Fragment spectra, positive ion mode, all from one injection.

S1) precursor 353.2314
81.0712(28)
93.0701(44) C7H9+
95.0495(38)
95.0859(50) C7H11+
105.0709(26)
107.0856(44) C8H11+
109.1022(26)
119.0861(26)
121.1011(73) C9H13+
123.0814(21)
131.0865(21)
133.1010(40) C10H13+
145.1019(29)
147.0814(24)
147.1176(22)
157.1019(25)
159.1161(36)
163.0591(27)
171.1166(35)
183.1173(25)
195.1173(25)
197.1326(35)
199.1488(29)
211.1487(25)
223.1488(24)
225.1643(24)
239.1800(24)
251.1787(23)
269.1895(39)
281.1900(28)
287.2007(23)
291.1964(26)
299.1993(60)
317.2098(106)
335.2208(999) C20H31O4+ (loss of H2O)
353.2311(211) C20H33O5+ (precursor)
Result: Likely formula C20H32O5 ([M+H]+, ion C20H33O5+). (p = 0.82). CE 27.5.

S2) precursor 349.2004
81.0704(263) C6H9+
93.0703(142) C7H9+
95.0859(220) C7H11+
97.0651(150) C6H9O+
105.0703(107) C8H9+
107.0856(175) C8H11+
109.1015(129) C8H13+
111.0806(118) C7H11O+
121.0650(110) C8H9O+
121.1012(237) C9H13+
139.1115(113) C9H15O+
145.1010(109) C11H13+
147.0802(157) C10H11O+
149.0962(171) C10H13O+
157.1012(114) C12H13+ (loss of C8H16O5)
161.0958(277) C11H13O+ (loss of C9H16O4)
163.1115(255) C11H15O+ (loss of C9H14O4)
169.1006(137) C13H13+ (loss of C7H16O5)
171.1162(142) C13H15+ (loss of C7H14O5)
183.1164(115) C14H15+ (loss of C6H14O5)
185.1320(180) C14H17+ (loss of C6H12O5)
187.1117(139) C13H15O+ (loss of C7H14O4)
197.1318(235) C15H17+ (loss of C5H12O5)
213.1267(100) C15H17O+ (loss of C5H12O4)
215.1433(109) C15H19O+ (loss of C5H10O4)
227.1430(110) C16H19O+ (loss of C4H10O4)
257.1891(101) C18H25O+ (loss of C2H4O4)
267.1741(130) C19H23O+ (loss of CH6O4)
269.1892(249) C19H25O+ (loss of CH4O4)
285.1854(211) C19H25O2+ (loss of CH2O2 + H2O)
287.1999(760) C19H27O2+ (loss of CH2O3)
303.1943(192)
305.2104(999) C19H29O3+ (loss of CO2)
313.1788(104) C20H25O3+ (loss of 2 H2O)
331.1895(133) C20H27O4+ (loss of H2O)
349.2003(579) C20H29O5+ (precursor)
Result: Composition C20H29O5+; not identified further. (p = 1.00). CE 27.5.

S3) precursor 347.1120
60.9799(30)
91.0547(58) C7H7+
95.0496(45) C6H7O+
119.0492(170) C8H7O+
121.0651(286) C8H9O+
133.0293(37)
134.0359(45)
137.0596(999) C8H9O2+
147.0443(202) C9H7O2+
149.0594(302) C9H9O2+ (loss of C9H10O5)
150.0673(352) C9H10O2+•
151.0386(72) C8H7O3+ (loss of C10H12O4)
152.9430(41)
161.0586(57)
162.0674(50)
178.0262(54)
181.0489(164) C9H9O4+ (loss of C9H10O3)
181.0641(125) C13H9O+ (loss of C5H10O6)
193.0495(292) C10H9O4+ (loss of C8H10O3)
201.0068(38)
211.0758(57) C14H11O2+ (loss of C4H8O5)
267.0635(39)
297.0750(59) C17H13O5+ (loss of CH6O2)
299.0905(376) C17H15O5+ (loss of CH4O2)
317.1011(155) C17H17O6+ (loss of CH2O)
329.1037(252) C18H17O6+ (loss of H2O)
347.1119(419) C18H19O7+ (precursor)
Result: Composition C18H19O7+; not identified further. (p = 1.00). CE 27.5.
Possible structures (probability): 0.27 guaiacylglycerol-beta-vanillic acid ether, COc1cc(C(O)C(CO)Oc2ccc(C(=O)O)cc2OC)ccc1O as [M+H-H2O]+ | 0.05 COc1cc(C2Oc3cc(C=O)cc(OC)c3OC2CO)ccc1O as [M+H]+ | 0.05 COc1cc(C2Oc3c(OC)cc(C(=O)O)cc3C2CO)ccc1O as [M+H]+ | 0.63 none of these

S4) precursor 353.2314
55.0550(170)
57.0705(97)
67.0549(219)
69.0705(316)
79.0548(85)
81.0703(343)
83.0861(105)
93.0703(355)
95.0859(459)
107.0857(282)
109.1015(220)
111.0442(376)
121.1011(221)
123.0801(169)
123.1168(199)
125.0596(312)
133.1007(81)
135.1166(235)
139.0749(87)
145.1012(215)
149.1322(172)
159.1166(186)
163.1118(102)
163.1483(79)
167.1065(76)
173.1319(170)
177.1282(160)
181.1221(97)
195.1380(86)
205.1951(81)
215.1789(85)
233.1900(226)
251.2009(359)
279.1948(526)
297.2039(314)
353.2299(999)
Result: No confident match or formula. CE 27.5.

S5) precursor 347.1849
81.0703(71) C6H9+
93.0704(33) C7H9+
95.0859(30) C7H11+
105.0701(21)
107.0857(32) C8H11+
109.0648(34) C7H9O+
109.1009(25) C8H13+
119.0854(25) C9H11+
135.0803(247) C9H11O+
135.1161(34) C10H15+
137.0959(24) C9H13O+
147.1161(75) C11H15+
157.1009(36) C12H13+ (loss of C8H14O5)
159.0788(24)
161.0598(23)
161.0963(27) C11H13O+ (loss of C9H14O4)
163.0750(124) C10H11O2+ (loss of C10H16O3)
171.1163(23)
175.1114(31) C12H15O+ (loss of C8H12O4)
177.1271(239) C12H17O+ (loss of C8H10O4)
181.1010(21)
185.0962(21)
187.1111(29) C13H15O+ (loss of C7H12O4)
189.0903(21)
199.1109(29)
219.1009(25) C13H15O3+ (loss of C7H12O2)
237.1625(25)
241.1588(25) C17H21O+ (loss of C3H6O4)
245.1516(24)
258.1246(23)
259.1669(27)
283.1682(161) C19H23O2+ (loss of CH2O2 + H2O)
301.1466(28)
301.1794(579) C19H25O3+ (loss of CH2O2)
329.1729(25)
347.1840(999) C20H27O5+ (precursor)
Result: Likely formula C20H26O5 ([M+H]+, ion C20H27O5+). (p = 0.82). CE 27.5.

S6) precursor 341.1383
105.0704(36)
109.0649(29)
114.0918(25)
119.0857(39)
122.0363(20)
129.0698(24)
133.0645(47) C9H9O+
137.0597(999) C8H9O2+
147.0435(31)
147.0804(46) C10H11O+ (loss of C10H10O4)
159.0802(30)
161.0595(118) C10H9O2+ (loss of C10H12O3)
175.0752(357) C11H11O2+ (loss of C9H10O3)
177.0910(24)
187.0753(93) C12H11O2+ (loss of C8H10O3)
191.0857(57) C15H11+ (loss of C5H10O5)
199.0757(31)
210.1679(32)
219.0803(144) C16H11O+ (loss of C4H10O4)
231.0800(39)
236.0825(30)
247.0751(75) C17H11O2+ (loss of C3H10O3)
248.0826(24)
251.1062(244) C17H15O2+ (loss of C3H6O3)
259.0749(23)
263.1064(21)
264.0776(24)
265.0866(21)
279.1013(129) C18H15O3+ (loss of C2H6O2)
281.0818(22)
291.1026(37)
296.1047(31)
311.1274(289) C19H19O4+ (loss of CH2O)
323.1267(59) C20H19O4+ (loss of H2O)
323.2522(32)
341.1375(120) C20H21O5+ (precursor)
Result: Composition C20H21O5+; not identified further. (p = 1.00). CE 27.5.

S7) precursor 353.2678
57.0708(90) C4H9+
57.9854(64)
66.9050(63)
67.0549(190) C5H7+
69.0707(107) C5H9+
71.0860(178) C5H11+
81.0704(360) C6H9+
93.0704(298) C7H9+
95.0861(419) C7H11+
99.0812(118) C6H11O+
107.0859(164) C8H11+
109.0647(94) C7H9O+
109.1014(174) C8H13+
121.1013(113) C9H13+
165.1272(439) C11H17O+ (loss of C10H20O3)
201.8749(98)
291.2324(335) C19H31O2+ (loss of C2H6O2)
353.2675(999) C21H37O4+ (precursor)
Result: Likely formula C21H36O4 ([M+H]+, ion C21H37O4+). (p = 0.84). CE 27.5.
Possible structures for C21H36O4 [M+H]+ (probability): 0.10 CCCCCc1cc(C)c(CCCCCCCCC(=O)OCCO)o1 (in silico) | 0.03 CCCCc1oc(CCCCCCCCC(=O)OCCO)c(C)c1C (in silico) | 0.87 none of these

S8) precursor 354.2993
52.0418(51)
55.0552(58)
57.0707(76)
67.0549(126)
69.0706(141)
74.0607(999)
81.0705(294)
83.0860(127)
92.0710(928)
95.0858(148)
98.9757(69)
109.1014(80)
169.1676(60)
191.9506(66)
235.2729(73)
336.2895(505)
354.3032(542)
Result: Unknown. CE 27.5.

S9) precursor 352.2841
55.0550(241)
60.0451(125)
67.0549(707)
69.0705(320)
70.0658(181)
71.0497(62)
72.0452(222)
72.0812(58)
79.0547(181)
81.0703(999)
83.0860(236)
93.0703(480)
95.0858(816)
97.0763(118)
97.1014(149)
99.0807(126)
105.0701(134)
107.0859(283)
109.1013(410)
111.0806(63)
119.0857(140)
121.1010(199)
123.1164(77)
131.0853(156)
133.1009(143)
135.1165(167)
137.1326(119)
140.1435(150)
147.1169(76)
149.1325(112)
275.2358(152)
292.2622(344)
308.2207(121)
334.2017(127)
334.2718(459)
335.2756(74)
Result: Not annotated. CE 27.5.

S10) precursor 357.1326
55.0187(208) C3H3O+
125.0596(93) C7H9O2+
137.0595(999) C8H9O2+
161.0595(266) C10H9O2+ (loss of C10H12O4)
165.0545(377) C9H9O3+ (loss of C11H12O3)
177.0537(162)
191.0848(125) C15H11+ (loss of C5H10O6)
203.0704(87) C12H11O3+ (loss of C8H10O3)
215.0691(110)
218.0726(138) C16H10O+•
219.0799(331) C16H11O+ (loss of C4H10O5)
229.0647(82) C17H9O+ (loss of C3H12O5)
235.0751(100) C16H11O2+ (loss of C4H10O4)
246.0667(176) C17H10O2+•
247.0748(419) C17H11O2+ (loss of C3H10O4)
249.0901(156)
257.0597(83)
261.0901(451) C18H13O2+ (loss of C2H8O4)
263.0700(127) C17H11O3+ (loss of C3H10O3)
264.0771(212) C17H12O3+•
274.0616(215) C18H10O3+•
275.0698(238) C18H11O3+ (loss of C2H10O3)
277.0853(270) C18H13O3+ (loss of C2H8O3)
278.0924(156)
279.1004(238)
289.0853(544) C19H13O3+ (loss of CH8O3)
290.0926(113)
292.0722(90)
294.0883(93)
306.0873(182)
307.0956(790) C19H15O4+ (loss of CH6O2)
309.1116(173) C19H17O4+ (loss of CH4O2)
321.1115(942) C20H17O4+ (loss of 2 H2O)
327.1223(271) C19H19O5+ (loss of CH2O)
339.1220(777) C20H19O5+ (loss of H2O)
357.1322(287) C20H21O6+ (precursor)
Result: Composition C20H21O6+; not identified further. (p = 1.00). CE 27.5.

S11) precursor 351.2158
67.0547(37)
81.0704(69) C6H9+
95.0857(99) C7H11+
105.0699(50) C8H9+
107.0852(46) C8H11+
109.1013(999) C8H13+
133.1006(44) C10H13+
145.1003(38)
147.0437(44) C9H7O2+
147.0800(42) C10H11O+
149.0957(40) C10H13O+
157.1008(46) C12H13+ (loss of C8H18O5)
159.1162(47) C12H15+ (loss of C8H16O5)
161.0956(37)
171.1159(72)
173.1321(37)
187.1114(49) C13H15O+ (loss of C7H16O4)
199.1115(37)
201.1265(67)
205.1211(55)
213.1271(46)
223.1312(58)
227.1415(39)
227.1786(176)
241.1937(59)
243.1733(57)
245.1899(67) C17H25O+ (loss of C3H6O4)
251.1788(47) C19H23+ (loss of CH8O5)
257.1892(67) C18H25O+ (loss of C2H6O4)
259.2039(41)
269.1891(241) C19H25O+ (loss of CH6O4)
287.1996(311) C19H27O2+ (loss of CH2O2 + H2O)
305.2101(685) C19H29O3+ (loss of CH2O2)
315.1944(37)
333.2050(953) C20H29O4+ (loss of H2O)
351.2152(487) C20H31O5+ (precursor)
Result: Likely formula C20H30O5 ([M+H]+, ion C20H31O5+). (p = 0.84). CE 27.5.

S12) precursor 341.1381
105.0701(54) C8H9+
109.0652(31)
119.0857(30)
122.0360(26)
133.0648(56) C9H9O+
137.0596(999) C8H9O2+
147.0800(32)
159.0801(32)
161.0594(112) C10H9O2+ (loss of C10H12O3)
175.0751(290) C11H11O2+ (loss of C9H10O3)
187.0751(98) C12H11O2+ (loss of C8H10O3)
191.0855(55) C15H11+ (loss of C5H10O5)
199.0751(93) C13H11O2+ (loss of C7H10O3)
203.0851(33)
219.0802(129) C16H11O+ (loss of C4H10O4)
220.0881(23)
231.0799(58) C17H11O+ (loss of C3H10O4)
247.0747(45) C17H11O2+ (loss of C3H10O3)
248.0827(30)
251.1063(194) C17H15O2+ (loss of C3H6O3)
259.0748(37)
260.0821(21)
263.1063(41) C18H15O2+ (loss of C2H6O3)
264.0778(24)
276.0776(28)
277.0858(42) C18H13O3+ (loss of C2H8O2)
279.1010(105) C18H15O3+ (loss of C2H6O2)
291.1010(43) C19H15O3+ (loss of CH6O2)
292.1088(26)
296.1024(21)
311.1272(236) C19H19O4+ (loss of CH2O)
323.1270(60) C20H19O4+ (loss of H2O)
341.1367(30) C20H21O5+ (precursor)
Result: Composition C20H21O5+; not identified further. (p = 1.00). CE 27.5.

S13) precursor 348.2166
67.0550(37)
81.0705(63) C6H9+
93.0704(38)
95.0861(47) C7H11+
97.0652(52) C6H9O+
107.0858(62) C8H11+
109.1015(39)
111.0808(70) C7H11O+
121.0647(33)
121.1012(42) C9H13+
131.0854(30)
145.1014(40) C11H13+
147.0801(42) C10H11O+
157.1015(36)
161.0957(81) C11H13O+ (loss of C9H17NO3)
163.1119(43) C11H15O+ (loss of C9H15NO3)
169.1010(36)
171.1164(47) C13H15+ (loss of C7H15NO4)
175.1113(34)
183.1166(38)
185.1323(35)
187.1113(71) C13H15O+ (loss of C7H15NO3)
197.1316(48)
209.1323(34)
213.1277(77) C15H17O+ (loss of C5H13NO3)
227.1429(42) C16H19O+ (loss of C4H11NO3)
228.1505(75)
239.1796(36)
257.1887(35)
267.1733(45)
269.1892(113) C19H25O+ (loss of CH5NO3)
285.1838(50)
287.2000(999) C19H27O2+ (loss of CH3NO2)
302.1816(55)
313.1792(41) C20H25O3+ (loss of H2O + NH3)
331.1897(508) C20H27O4+ (loss of NH3)
Result: Likely formula C20H26O4 ([M+NH4]+, ion C20H30NO4+). (p = 0.92). CE 27.5.

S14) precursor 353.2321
81.0704(81) C6H9+
93.0702(62) C7H9+
95.0859(96) C7H11+
97.0654(52) C6H9O+
105.0703(68) C8H9+
107.0859(118) C8H11+
109.1014(99) C8H13+
111.0805(65) C7H11O+
119.0855(93) C9H11+
121.0652(31) C8H9O+
121.1014(122) C9H13+
123.1169(51) C9H15+
133.1012(140) C10H13+
135.0804(34) C9H11O+
135.1168(68) C10H15+
145.1013(92) C11H13+
147.1166(71) C11H15+
149.0958(81) C10H13O+
157.1011(72) C12H13+ (loss of C8H20O5)
159.1166(116) C12H15+ (loss of C8H18O5)
163.1116(30) C11H15O+ (loss of C9H18O4)
171.1168(84) C13H15+ (loss of C7H18O5)
173.1319(105) C13H17+ (loss of C7H16O5)
183.1169(70) C14H15+ (loss of C6H18O5)
197.1324(64)
199.1473(132)
201.1635(84) C15H21+ (loss of C5H12O5)
227.1783(52)
237.1636(31) C18H21+ (loss of C2H12O5)
257.1902(88) C18H25O+ (loss of C2H8O4)
271.2044(60)
281.1897(59) C20H25O+ (loss of H8O4)
299.2005(258) C20H27O2+ (loss of 3 H2O)
317.2112(151) C20H29O3+ (loss of 2 H2O)
335.2209(270) C20H31O4+ (loss of H2O)
353.2317(999) C20H33O5+ (precursor)
Result: Likely formula C20H32O5 ([M+H]+, ion C20H33O5+). (p = 0.82). CE 27.5.
Possible structures for C20H32O5 [M+H]+ (probability): 0.04 CC1(C(O)CO)C=C2CCC3C(C)(C)C(O)C(=O)CC3(C)C2C(O)C1 | 0.04 CC1(C(O)CO)CCC2(C)C3=CC(=O)C(O)C(C)(CO)C3CCC2C1 | 0.04 CC1(C)C(O)CCC2(C)C1C(=O)C(O)C13CC(CCC21)C(O)(CO)C3 | 0.88 none of these

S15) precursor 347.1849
107.0495(24)
107.0857(29)
119.0859(41) C9H11+
131.0855(24)
157.1012(98) C12H13+ (loss of C8H14O5)
159.1166(25)
171.1165(33)
175.1120(59) C12H15O+ (loss of C8H12O4)
187.1115(39)
188.1195(29)
213.1630(117) C16H21+ (loss of C4H6O5)
215.1060(47) C14H15O2+ (loss of C6H12O3)
231.1399(65)
231.1738(668) C16H23O+ (loss of C4H4O4)
233.1171(38)
241.1585(32)
255.1738(112) C18H23O+ (loss of C2H4O4)
273.1846(51) C18H25O2+ (loss of C2H2O3)
283.1689(69) C19H23O2+ (loss of CH2O2 + H2O)
301.1792(999) C19H25O3+ (loss of CH2O2)
347.1833(86) C20H27O5+ (precursor)
Result: Likely formula C20H26O5 ([M+H]+, ion C20H27O5+). (p = 0.82). CE 27.5.
Possible structures for C20H26O5 [M+H]+ (probability): 0.06 CC(C)C1=CC(C=O)C2C(=C1O)OC(=O)C21CCCC(C)(C)C1C=O | 0.05 C=C1CC2(C(=O)O)CC1CCC2(C)C1CCCC2(C)C(=O)OC(=O)C12 | 0.04 Gibberellin A37, C=C1CC23CC1CCC2C12CCC(O)C(C)(C(=O)OC1)C2C3C(=O)O | 0.85 none of these

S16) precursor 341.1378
70.0407(84)
91.0547(26)
105.0702(58) C8H9+
109.0652(28)
114.0915(26)
119.0495(28)
119.0853(34)
133.0653(53) C9H9O+
137.0596(999) C8H9O2+
147.0439(26)
147.0804(49) C10H11O+ (loss of C10H10O4)
149.0602(28)
159.0806(26)
161.0595(139) C10H9O2+ (loss of C10H12O3)
175.0751(254) C11H11O2+ (loss of C9H10O3)
187.0750(107) C12H11O2+ (loss of C8H10O3)
191.0849(53) C15H11+ (loss of C5H10O5)
199.0751(72) C13H11O2+ (loss of C7H10O3)
203.0854(39)
219.0799(116) C16H11O+ (loss of C4H10O4)
231.0796(59) C17H11O+ (loss of C3H10O4)
247.0746(58) C17H11O2+ (loss of C3H10O3)
248.0833(32)
251.1061(201) C17H15O2+ (loss of C3H6O3)
259.0751(42) C18H11O2+ (loss of C2H10O3)
263.1062(39)
276.0782(31)
277.0858(39)
279.1011(119) C18H15O3+ (loss of C2H6O2)
291.1014(68) C19H15O3+ (loss of CH6O2)
296.1042(29)
309.1111(73) C19H17O4+ (loss of CH4O)
311.1270(188) C19H19O4+ (loss of CH2O)
323.1273(63) C20H19O4+ (loss of H2O)
323.2503(33)
341.1400(86) C20H21O5+ (precursor)
Result: Composition C20H21O5+; not identified further. (p = 1.00). CE 27.5.

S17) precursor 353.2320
81.0706(98) C6H9+
83.0861(171) C6H11+
93.0704(114) C7H9+
95.0859(205) C7H11+
105.0703(211) C8H9+
107.0858(151) C8H11+
109.1015(130) C8H13+
119.0857(163) C9H11+
121.1014(141) C9H13+
123.1170(252) C9H15+
133.1012(481) C10H13+
135.0806(119) C9H11O+
135.1167(216) C10H15+
145.1011(140) C11H13+
147.0803(91) C10H11O+
147.1169(168) C11H15+
157.1010(114) C12H13+ (loss of C8H20O5)
159.1168(157) C12H15+ (loss of C8H18O5)
161.0958(89) C11H13O+ (loss of C9H20O4)
161.1322(100) C12H17+ (loss of C8H16O5)
163.0749(93) C10H11O2+ (loss of C10H22O3)
169.1008(110) C13H13+ (loss of C7H20O5)
171.1169(114) C13H15+ (loss of C7H18O5)
175.1481(165) C13H19+ (loss of C7H14O5)
183.1170(140) C14H15+ (loss of C6H18O5)
185.1328(127) C14H17+ (loss of C6H16O5)
197.1322(152)
201.1276(110)
201.1639(106) C15H21+ (loss of C5H12O5)
239.1789(229) C18H23+ (loss of C2H10O5)
253.1947(171) C19H25+ (loss of CH8O5)
281.1892(109) C20H25O+ (loss of H8O4)
299.2002(347) C20H27O2+ (loss of 3 H2O)
317.2108(999) C20H29O3+ (loss of 2 H2O)
335.2213(662) C20H31O4+ (loss of H2O)
353.2315(657) C20H33O5+ (precursor)
Result: Likely formula C20H32O5 ([M+H]+, ion C20H33O5+). (p = 0.91). CE 27.5.

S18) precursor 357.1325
55.0187(156) C3H3O+
91.0546(48) C7H7+
117.0333(49) C8H5O+
119.0491(50) C8H7O+
125.0598(66) C7H9O2+
131.0488(50) C9H7O+
137.0596(825) C8H9O2+
145.0282(382) C9H5O2+
147.0440(101) C9H7O2+
149.0597(76) C9H9O2+
153.0545(52) C8H9O3+
161.0595(132) C10H9O2+ (loss of C10H12O4)
162.0671(60)
175.0751(172) C11H11O2+ (loss of C9H10O4)
177.0543(999) C10H9O3+ (loss of C10H12O3)
185.0595(107) C12H9O2+ (loss of C8H12O4)
187.0748(49) C12H11O2+ (loss of C8H10O4)
203.0698(314) C12H11O3+ (loss of C8H10O3)
215.0696(194) C13H11O3+ (loss of C7H10O3)
219.0799(62) C16H11O+ (loss of C4H10O5)
235.0751(57) C16H11O2+ (loss of C4H10O4)
247.0740(85)
249.0902(109) C17H13O2+ (loss of C3H8O4)
261.0908(74) C18H13O2+ (loss of C2H8O4)
265.0853(56) C17H13O3+ (loss of C3H8O3)
267.1009(56) C17H15O3+ (loss of C3H6O3)
277.0854(161) C18H13O3+ (loss of C2H8O3)
279.1005(62)
289.0853(69) C19H13O3+ (loss of CH8O3)
294.0897(90)
307.0963(104) C19H15O4+ (loss of CH6O2)
309.1109(129)
321.1108(52)
327.1219(166) C19H19O5+ (loss of CH2O)
339.1233(70) C20H19O5+ (loss of H2O)
357.1324(783) C20H21O6+ (precursor)
Result: Composition C20H21O6+; not identified further. (p = 1.00). CE 27.5.
Possible structures (probability): 0.17 Balanophonin, COc1cc(C2Oc3c(OC)cc(C=CC=O)cc3C2CO)ccc1O as [M+H]+ | 0.04 Erythro-Guaiacylglycerol-beta-coniferyl aldehyde ether, COc1cc(C(O)C(CO)Oc2ccc(C=CC=O)cc2OC)ccc1O as [M+H-H2O]+ | 0.03 Pluviatilol, COc1cc(C2OCC3C(c4ccc5c(c4)OCO5)OCC23)ccc1O as [M+H]+ | 0.76 none of these

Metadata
Study organism: Oryza sativa
MS platform: Q Exactive
Data set: Reference metabolome of Oryza sativa, several tissues, redundant spectra removed
